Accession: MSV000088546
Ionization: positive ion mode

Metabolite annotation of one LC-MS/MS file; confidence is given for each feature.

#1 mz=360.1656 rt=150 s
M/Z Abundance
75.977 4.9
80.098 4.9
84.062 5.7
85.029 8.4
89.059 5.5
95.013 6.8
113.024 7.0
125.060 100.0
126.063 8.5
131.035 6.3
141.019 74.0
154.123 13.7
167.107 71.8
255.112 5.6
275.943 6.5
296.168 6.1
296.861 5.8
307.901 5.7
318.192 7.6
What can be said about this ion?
Composition C16H26NO8+; not identified further.
Peak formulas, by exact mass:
85.029 C4H5O2+
89.059 C4H9O2+
95.013 C5H3O2+
113.024 C5H5O3+
125.060 C7H9O2+
131.035 C5H7O4+
141.019 C6H5O4+
154.123 C9H16NO+
167.107 C10H15O2+

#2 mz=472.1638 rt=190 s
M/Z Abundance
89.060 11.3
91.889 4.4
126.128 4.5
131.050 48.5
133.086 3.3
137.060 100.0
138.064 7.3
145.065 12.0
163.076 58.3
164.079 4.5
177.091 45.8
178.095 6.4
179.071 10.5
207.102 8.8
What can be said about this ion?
Ion C21H30NO9S+, likely [M+NH4]+ of C21H26O9S; structure open. Class: Diarylheptanoids.
Candidates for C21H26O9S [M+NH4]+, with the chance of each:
COc1cc(CCC(=O)CC(O)CCc2ccc(OS(=O)(=O)O)c(OC)c2)ccc1O (in silico) 17%
other 83%
Peak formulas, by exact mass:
89.060 C4H9O2+
131.050 C9H7O+
137.060 C8H9O2+
145.065 C10H9O+
163.076 C10H11O2+
177.091 C11H13O2+
179.071 C10H11O3+
207.102 C12H15O3+

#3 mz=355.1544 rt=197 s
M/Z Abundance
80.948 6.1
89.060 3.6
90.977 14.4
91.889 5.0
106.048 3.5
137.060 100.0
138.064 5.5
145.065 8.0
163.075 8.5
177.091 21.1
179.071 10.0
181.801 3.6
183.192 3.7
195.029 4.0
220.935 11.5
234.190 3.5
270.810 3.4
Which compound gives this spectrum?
Composition C21H23O5+; not identified further.
Peak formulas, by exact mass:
137.060 C8H9O2+
145.065 C10H9O+
163.075 C10H11O2+
177.091 C11H13O2+
179.071 C10H11O3+

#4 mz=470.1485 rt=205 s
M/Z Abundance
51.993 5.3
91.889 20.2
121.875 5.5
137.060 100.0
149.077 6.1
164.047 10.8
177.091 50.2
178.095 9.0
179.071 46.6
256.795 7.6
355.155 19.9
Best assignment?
Ion C21H28NO9S+, likely [M+NH4]+ of C21H24O9S; structure open. Class: Diarylheptanoids.
Candidates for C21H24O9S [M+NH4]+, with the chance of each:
COc1cc(CCC(=O)CC(=O)CCc2ccc(OS(=O)(=O)O)c(OC)c2)ccc1O (in silico) 13%
other 87%
Peak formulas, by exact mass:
137.060 C8H9O2+
164.047 C9H8O3+•
177.091 C11H13O2+
179.071 C10H11O3+

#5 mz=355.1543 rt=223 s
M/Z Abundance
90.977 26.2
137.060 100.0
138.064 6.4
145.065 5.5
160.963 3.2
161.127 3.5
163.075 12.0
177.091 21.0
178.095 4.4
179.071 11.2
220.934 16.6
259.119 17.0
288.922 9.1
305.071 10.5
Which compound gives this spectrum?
Composition C21H23O5+; not identified further. This ion alone may not settle the call.
Peak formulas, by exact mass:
137.060 C8H9O2+
145.065 C10H9O+
163.075 C10H11O2+
177.091 C11H13O2+
179.071 C10H11O3+

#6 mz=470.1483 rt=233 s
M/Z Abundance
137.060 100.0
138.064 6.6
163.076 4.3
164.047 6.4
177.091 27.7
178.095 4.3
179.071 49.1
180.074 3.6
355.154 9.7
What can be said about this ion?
Ion C21H28NO9S+, likely [M+NH4]+ of C21H24O9S; structure open. Class: Diarylheptanoids.
Candidates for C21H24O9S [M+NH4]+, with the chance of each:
COc1cc(CCC(=O)CC(=O)CCc2ccc(OS(=O)(=O)O)c(OC)c2)ccc1O (in silico) 13%
other 87%
Peak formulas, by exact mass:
137.060 C8H9O2+
163.076 C10H11O2+
177.091 C11H13O2+
179.071 C10H11O3+

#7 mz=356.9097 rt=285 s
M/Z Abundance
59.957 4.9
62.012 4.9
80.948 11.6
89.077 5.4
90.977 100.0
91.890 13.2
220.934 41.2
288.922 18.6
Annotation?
Not annotated.

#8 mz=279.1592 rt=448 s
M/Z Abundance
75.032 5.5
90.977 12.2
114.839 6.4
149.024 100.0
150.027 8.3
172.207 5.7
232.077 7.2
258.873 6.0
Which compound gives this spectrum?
Ion C16H23O4+, likely [M+H]+ of C16H22O4; structure open. Class: Benzene and substituted derivatives.
Candidates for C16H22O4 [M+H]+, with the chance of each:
Dibutyl phthalate, CCCCOC(=O)c1ccccc1C(=O)OCCCC 30%
Diisobutyl phthalate, CC(C)COC(=O)c1ccccc1C(=O)OCC(C)C 5%
Octyl hydrogen phthalate, CCCCCCCCOC(=O)c1ccccc1C(=O)O 4%
other 61%
Peak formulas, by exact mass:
149.024 C8H5O3+

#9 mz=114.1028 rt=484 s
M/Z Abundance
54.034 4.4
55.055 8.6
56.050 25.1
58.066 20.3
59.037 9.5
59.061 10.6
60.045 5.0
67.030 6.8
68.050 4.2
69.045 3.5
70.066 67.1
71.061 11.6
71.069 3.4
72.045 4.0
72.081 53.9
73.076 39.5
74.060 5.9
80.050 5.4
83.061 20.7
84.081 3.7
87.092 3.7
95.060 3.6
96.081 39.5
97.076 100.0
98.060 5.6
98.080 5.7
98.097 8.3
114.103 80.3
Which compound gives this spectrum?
Composition C5H12N3+; not identified further.
Peak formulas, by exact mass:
54.034 C3H4N+
55.055 C4H7+
56.050 C3H6N+
58.066 C3H8N+
59.061 C2H7N2+
68.050 C4H6N+
70.066 C4H8N+
71.061 C3H7N2+
72.081 C4H10N+
73.076 C3H9N2+
83.061 C4H7N2+
97.076 C5H9N2+
114.103 C5H12N3+ (precursor)
